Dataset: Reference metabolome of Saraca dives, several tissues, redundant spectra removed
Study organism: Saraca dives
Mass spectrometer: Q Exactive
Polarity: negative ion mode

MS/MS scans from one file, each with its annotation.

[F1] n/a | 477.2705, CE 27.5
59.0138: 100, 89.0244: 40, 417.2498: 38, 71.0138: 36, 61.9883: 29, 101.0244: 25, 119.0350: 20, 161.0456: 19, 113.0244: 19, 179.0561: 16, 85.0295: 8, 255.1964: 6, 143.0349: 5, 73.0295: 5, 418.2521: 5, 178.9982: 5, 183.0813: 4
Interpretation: Level 3: related to the [M+CH3COO]- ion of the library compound, CC(O)C=CC1C(C)C(OC2OC(CO)C(O)C(O)C2O)C(O)CC1(C)C, with +C2H4 (+28.0313 Da). (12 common, 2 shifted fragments) That gives C21H38O8 ([M+CH3COO]-). The link is tentative.
Peak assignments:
59.0138 C2H3O2-
71.0138 C3H3O2-
73.0295 C3H5O2-
85.0295 C4H5O2-
89.0244 C3H5O3-
101.0244 C4H5O3-
113.0244 C5H5O3-
143.0349 C6H7O4-
161.0456 C6H9O5-
255.1964 C15H27O3-
417.2498 C21H37O8- (C2H4O2 lost)

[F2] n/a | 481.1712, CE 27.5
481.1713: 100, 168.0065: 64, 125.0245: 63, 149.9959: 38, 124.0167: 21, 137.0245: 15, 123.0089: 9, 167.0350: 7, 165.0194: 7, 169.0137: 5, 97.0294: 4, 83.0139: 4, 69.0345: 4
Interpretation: Likely formula C23H30O11 ([M-H]-, ion C23H29O11-). Estimated probability 0.99.
Peak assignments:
69.0345 C4H5O-
83.0139 C4H3O2-
97.0294 C5H5O2-
124.0167 C6H4O3-•
125.0245 C6H5O3-
137.0245 C7H5O3-
165.0194 C8H5O4-
167.0350 C8H7O4-
168.0065 C7H4O5-•
169.0137 C7H5O5-
481.1713 C23H29O11- (precursor)

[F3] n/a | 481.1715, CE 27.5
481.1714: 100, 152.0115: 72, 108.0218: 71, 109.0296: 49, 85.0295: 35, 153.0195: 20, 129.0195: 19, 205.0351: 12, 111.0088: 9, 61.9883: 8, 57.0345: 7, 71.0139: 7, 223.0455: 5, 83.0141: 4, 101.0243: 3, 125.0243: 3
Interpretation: Ion formula C23H29O11-; adduct and structure open. Likely class: Saccharolipids. Estimated probability 1.00.
Peak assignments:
57.0345 C3H5O-
71.0139 C3H3O2-
83.0141 C4H3O2-
85.0295 C4H5O2-
101.0243 C4H5O3-
108.0218 C6H4O2-•
109.0296 C6H5O2-
111.0088 C5H3O3-
125.0243 C6H5O3-
129.0195 C5H5O4-
152.0115 C7H4O4-•
153.0195 C7H5O4-
205.0351 C7H9O7-
223.0455 C7H11O8-
481.1714 C23H29O11- (precursor)

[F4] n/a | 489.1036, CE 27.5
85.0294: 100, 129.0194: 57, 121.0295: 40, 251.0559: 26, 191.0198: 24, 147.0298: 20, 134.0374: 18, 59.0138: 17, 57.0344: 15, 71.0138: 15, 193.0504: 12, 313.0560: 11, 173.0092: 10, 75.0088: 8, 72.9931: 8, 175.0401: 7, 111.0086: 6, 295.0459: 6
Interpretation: Likely formula C23H22O12 ([M-H]-, ion C23H21O12-). Estimated probability 0.99.
Peak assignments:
57.0344 C3H5O-
59.0138 C2H3O2-
71.0138 C3H3O2-
72.9931 C2HO3-
75.0088 C2H3O3-
85.0294 C4H5O2-
111.0086 C5H3O3-
121.0295 C7H5O2-
129.0194 C5H5O4-
134.0374 C8H6O2-•
147.0298 C5H7O5-
173.0092 C6H5O6-
175.0401 C10H7O3-
191.0198 C6H7O7-
193.0504 C10H9O4-
251.0559 C12H11O6-
295.0459 C13H11O8-
313.0560 C13H13O9-

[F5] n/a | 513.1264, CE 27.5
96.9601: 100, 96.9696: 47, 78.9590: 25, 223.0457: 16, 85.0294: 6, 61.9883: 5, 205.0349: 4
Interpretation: No annotation.

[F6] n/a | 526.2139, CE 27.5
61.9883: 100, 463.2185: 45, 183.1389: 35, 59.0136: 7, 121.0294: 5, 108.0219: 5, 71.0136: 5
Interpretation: Ion formula C21H36NO14-; adduct and structure open. Estimated probability 0.93.
Peak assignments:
59.0136 C2H3O2-
71.0136 C3H3O2-
121.0294 C7H5O2-
183.1389 C11H19O2-

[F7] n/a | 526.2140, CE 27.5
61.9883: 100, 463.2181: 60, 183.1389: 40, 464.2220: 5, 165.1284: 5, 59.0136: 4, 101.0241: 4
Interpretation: Ion formula C21H36NO14-; adduct and structure open. Estimated probability 0.93.
Peak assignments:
59.0136 C2H3O2-
101.0241 C4H5O3-
165.1284 C11H17O-
183.1389 C11H19O2-

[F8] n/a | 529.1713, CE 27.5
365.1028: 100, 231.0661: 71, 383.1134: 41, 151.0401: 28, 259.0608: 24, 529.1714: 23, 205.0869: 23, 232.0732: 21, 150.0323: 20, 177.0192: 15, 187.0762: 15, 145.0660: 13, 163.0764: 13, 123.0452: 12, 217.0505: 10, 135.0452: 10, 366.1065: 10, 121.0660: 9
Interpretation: Likely formula C27H30O11 ([M-H]-, ion C27H29O11-). Estimated probability 0.99.
Peak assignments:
121.0660 C8H9O-
123.0452 C7H7O2-
135.0452 C8H7O2-
145.0660 C10H9O-
150.0323 C8H6O3-•
151.0401 C8H7O3-
163.0764 C10H11O2-
177.0192 C9H5O4-
187.0762 C12H11O2-
205.0869 C12H13O3-
217.0505 C12H9O4-
231.0661 C13H11O4-
259.0608 C14H11O5-
365.1028 C21H17O6-
383.1134 C21H19O7-
529.1714 C27H29O11- (precursor)

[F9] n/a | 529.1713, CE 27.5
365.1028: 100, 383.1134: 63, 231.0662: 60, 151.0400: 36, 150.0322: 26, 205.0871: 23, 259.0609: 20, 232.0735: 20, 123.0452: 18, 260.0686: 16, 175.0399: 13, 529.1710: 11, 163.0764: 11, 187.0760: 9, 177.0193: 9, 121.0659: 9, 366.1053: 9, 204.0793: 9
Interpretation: Likely formula C27H30O11 ([M-H]-, ion C27H29O11-). Likely class: Flavonoids. Estimated probability 0.99.
Peak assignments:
121.0659 C8H9O-
123.0452 C7H7O2-
150.0322 C8H6O3-•
151.0400 C8H7O3-
163.0764 C10H11O2-
175.0399 C10H7O3-
177.0193 C9H5O4-
187.0760 C12H11O2-
205.0871 C12H13O3-
231.0662 C13H11O4-
232.0735 C13H12O4-•
259.0609 C14H11O5-
260.0686 C14H12O5-•
365.1028 C21H17O6-
383.1134 C21H19O7-
529.1710 C27H29O11- (precursor)

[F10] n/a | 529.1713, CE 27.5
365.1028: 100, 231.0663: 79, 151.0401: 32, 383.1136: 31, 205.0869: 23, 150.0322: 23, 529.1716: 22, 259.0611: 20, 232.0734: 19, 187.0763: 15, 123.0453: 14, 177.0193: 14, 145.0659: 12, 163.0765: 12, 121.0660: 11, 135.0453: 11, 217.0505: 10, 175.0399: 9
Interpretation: Likely formula C27H30O11 ([M-H]-, ion C27H29O11-). Likely class: Flavonoids. Estimated probability 0.99.
Peak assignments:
121.0660 C8H9O-
123.0453 C7H7O2-
135.0453 C8H7O2-
145.0659 C10H9O-
150.0322 C8H6O3-•
151.0401 C8H7O3-
163.0765 C10H11O2-
175.0399 C10H7O3-
177.0193 C9H5O4-
187.0763 C12H11O2-
205.0869 C12H13O3-
217.0505 C12H9O4-
231.0663 C13H11O4-
259.0611 C14H11O5-
365.1028 C21H17O6-
383.1136 C21H19O7-
529.1716 C27H29O11- (precursor)

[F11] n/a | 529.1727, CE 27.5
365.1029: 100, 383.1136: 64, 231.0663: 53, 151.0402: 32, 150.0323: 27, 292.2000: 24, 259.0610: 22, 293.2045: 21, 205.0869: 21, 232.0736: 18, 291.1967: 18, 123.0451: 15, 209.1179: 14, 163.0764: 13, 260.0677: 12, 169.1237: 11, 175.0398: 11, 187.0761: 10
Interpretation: Likely formula C27H30O11 ([M-H]-, ion C27H29O11-). Estimated probability 0.97.
Peak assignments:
123.0451 C7H7O2-
150.0323 C8H6O3-•
151.0402 C8H7O3-
163.0764 C10H11O2-
169.1237 C10H17O2-
175.0398 C10H7O3-
187.0761 C12H11O2-
205.0869 C12H13O3-
209.1179 C12H17O3-
231.0663 C13H11O4-
232.0736 C13H12O4-•
259.0610 C14H11O5-
365.1029 C21H17O6-
383.1136 C21H19O7-

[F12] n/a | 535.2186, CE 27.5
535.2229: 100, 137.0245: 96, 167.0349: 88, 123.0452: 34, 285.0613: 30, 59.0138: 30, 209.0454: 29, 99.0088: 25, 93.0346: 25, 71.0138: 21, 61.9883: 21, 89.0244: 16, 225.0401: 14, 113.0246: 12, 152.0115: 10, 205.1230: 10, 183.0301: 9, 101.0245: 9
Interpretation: No confident match or formula.

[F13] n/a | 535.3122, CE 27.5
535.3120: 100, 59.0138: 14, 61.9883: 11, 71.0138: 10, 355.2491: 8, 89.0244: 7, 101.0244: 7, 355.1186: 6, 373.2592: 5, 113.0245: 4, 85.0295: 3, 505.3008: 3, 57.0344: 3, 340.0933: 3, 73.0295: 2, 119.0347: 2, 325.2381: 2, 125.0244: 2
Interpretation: Ion formula C26H47O11-; adduct and structure open. Estimated probability 0.99.
Peak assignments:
57.0344 C3H5O-
59.0138 C2H3O2-
71.0138 C3H3O2-
73.0295 C3H5O2-
85.0295 C4H5O2-
89.0244 C3H5O3-
101.0244 C4H5O3-
113.0245 C5H5O3-
119.0347 C4H7O4-
125.0244 C6H5O3-
325.2381 C19H33O4-
355.2491 C20H35O5-
373.2592 C20H37O6-
535.3120 C26H47O11- (precursor)

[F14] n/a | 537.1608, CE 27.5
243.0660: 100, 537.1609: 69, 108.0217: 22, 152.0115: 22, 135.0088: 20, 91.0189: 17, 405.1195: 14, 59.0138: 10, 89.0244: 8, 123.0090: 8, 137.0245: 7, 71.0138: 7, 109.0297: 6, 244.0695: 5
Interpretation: Likely formula C25H30O13 ([M-H]-, ion C25H29O13-). Estimated probability 0.98.
Peak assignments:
59.0138 C2H3O2-
71.0138 C3H3O2-
89.0244 C3H5O3-
108.0217 C6H4O2-•
109.0297 C6H5O2-
137.0245 C7H5O3-
152.0115 C7H4O4-•
243.0660 C14H11O4-
405.1195 C20H21O9-
537.1609 C25H29O13- (precursor)

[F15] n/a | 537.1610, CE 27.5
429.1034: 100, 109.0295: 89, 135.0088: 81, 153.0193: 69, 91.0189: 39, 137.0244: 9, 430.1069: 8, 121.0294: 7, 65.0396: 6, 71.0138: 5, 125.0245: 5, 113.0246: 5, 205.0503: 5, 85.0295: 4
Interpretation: Likely formula C25H30O13 ([M-H]-, ion C25H29O13-). Estimated probability 0.96.
Chance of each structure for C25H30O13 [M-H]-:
O=C(OCc1ccccc1)c1c(O)cccc1OC1OC(COC2OCC(O)(CO)C2O)C(O)C(O)C1O (0.08)
O=C(OCc1ccccc1)c1c(O)cccc1OC1OC(CO)C(O)C(O)C1OC1OCC(O)(CO)C1O (0.06)
none of these (0.86)
Peak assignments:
65.0396 C5H5-
71.0138 C3H3O2-
85.0295 C4H5O2-
109.0295 C6H5O2-
113.0246 C5H5O3-
121.0294 C7H5O2-
125.0245 C6H5O3-
137.0244 C7H5O3-
153.0193 C7H5O4-
205.0503 C11H9O4-
429.1034 C18H21O12-

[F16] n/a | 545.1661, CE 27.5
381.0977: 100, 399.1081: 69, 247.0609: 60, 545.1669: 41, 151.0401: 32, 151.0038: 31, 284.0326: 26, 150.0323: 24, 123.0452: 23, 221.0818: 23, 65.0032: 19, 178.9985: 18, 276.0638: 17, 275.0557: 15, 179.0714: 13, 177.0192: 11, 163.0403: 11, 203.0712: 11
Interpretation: Likely formula C27H30O12 ([M-H]-, ion C27H29O12-). Estimated probability 0.76.
Peak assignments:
65.0032 C4HO-
123.0452 C7H7O2-
150.0323 C8H6O3-•
151.0401 C8H7O3-
163.0403 C9H7O3-
177.0192 C9H5O4-
179.0714 C10H11O3-
203.0712 C12H11O3-
221.0818 C12H13O4-
247.0609 C13H11O5-
275.0557 C14H11O6-
276.0638 C14H12O6-•
284.0326 C15H8O6-•
381.0977 C21H17O7-
399.1081 C21H19O8-
545.1669 C27H29O12- (precursor)

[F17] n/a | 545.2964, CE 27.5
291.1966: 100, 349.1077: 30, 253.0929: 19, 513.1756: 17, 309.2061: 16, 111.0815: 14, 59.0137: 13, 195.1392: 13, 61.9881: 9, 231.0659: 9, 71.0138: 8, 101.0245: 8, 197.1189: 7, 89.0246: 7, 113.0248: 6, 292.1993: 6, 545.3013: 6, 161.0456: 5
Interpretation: Ion formula C27H45O11-; adduct and structure open. Estimated probability 0.96.
Peak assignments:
59.0137 C2H3O2-
71.0138 C3H3O2-
89.0246 C3H5O3-
101.0245 C4H5O3-
111.0815 C7H11O-
113.0248 C5H5O3-
161.0456 C6H9O5-
195.1392 C12H19O2-
197.1189 C11H17O3-
231.0659 C13H11O4-
253.0929 C9H17O8-
291.1966 C18H27O3-
545.3013 C27H45O11- (precursor)

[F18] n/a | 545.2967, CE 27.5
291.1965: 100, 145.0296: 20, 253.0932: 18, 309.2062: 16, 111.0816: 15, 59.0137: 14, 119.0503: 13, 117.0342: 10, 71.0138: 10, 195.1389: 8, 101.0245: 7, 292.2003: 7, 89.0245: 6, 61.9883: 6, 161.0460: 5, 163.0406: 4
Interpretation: Ion formula C27H45O11-; adduct and structure open. Estimated probability 0.96.
Peak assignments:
59.0137 C2H3O2-
71.0138 C3H3O2-
89.0245 C3H5O3-
101.0245 C4H5O3-
111.0816 C7H11O-
117.0342 C8H5O-
119.0503 C8H7O-
145.0296 C9H5O2-
161.0460 C6H9O5-
163.0406 C9H7O3-
195.1389 C12H19O2-
253.0932 C9H17O8-
291.1965 C18H27O3-

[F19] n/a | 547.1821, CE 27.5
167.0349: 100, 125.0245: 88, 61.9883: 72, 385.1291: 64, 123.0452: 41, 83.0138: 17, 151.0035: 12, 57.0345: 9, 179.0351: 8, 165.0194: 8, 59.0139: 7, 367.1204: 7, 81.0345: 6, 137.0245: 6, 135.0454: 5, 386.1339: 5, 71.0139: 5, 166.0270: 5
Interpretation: Ion formula C27H31O12-; adduct and structure open. Estimated probability 0.99.
Peak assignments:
57.0345 C3H5O-
59.0139 C2H3O2-
71.0139 C3H3O2-
81.0345 C5H5O-
83.0138 C4H3O2-
123.0452 C7H7O2-
125.0245 C6H5O3-
135.0454 C8H7O2-
137.0245 C7H5O3-
165.0194 C8H5O4-
167.0349 C8H7O4-
179.0351 C9H7O4-
367.1204 C21H19O6-
385.1291 C21H21O7-

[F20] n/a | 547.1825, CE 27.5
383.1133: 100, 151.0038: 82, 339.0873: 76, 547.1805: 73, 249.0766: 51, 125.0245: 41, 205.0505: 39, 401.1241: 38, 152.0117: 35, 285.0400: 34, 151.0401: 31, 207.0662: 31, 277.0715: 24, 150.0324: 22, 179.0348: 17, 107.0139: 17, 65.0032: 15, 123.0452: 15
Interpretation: Tentative composition C27H31O12-. Estimated probability 0.83.
Peak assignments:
65.0032 C4HO-
123.0452 C7H7O2-
125.0245 C6H5O3-
150.0324 C8H6O3-•
151.0401 C8H7O3-
152.0117 C7H4O4-•
179.0348 C9H7O4-
205.0505 C11H9O4-
207.0662 C11H11O4-
249.0766 C13H13O5-
277.0715 C14H13O6-
285.0400 C15H9O6-
339.0873 C19H15O6-
383.1133 C21H19O7-
401.1241 C21H21O8-
547.1805 C27H31O12- (precursor)
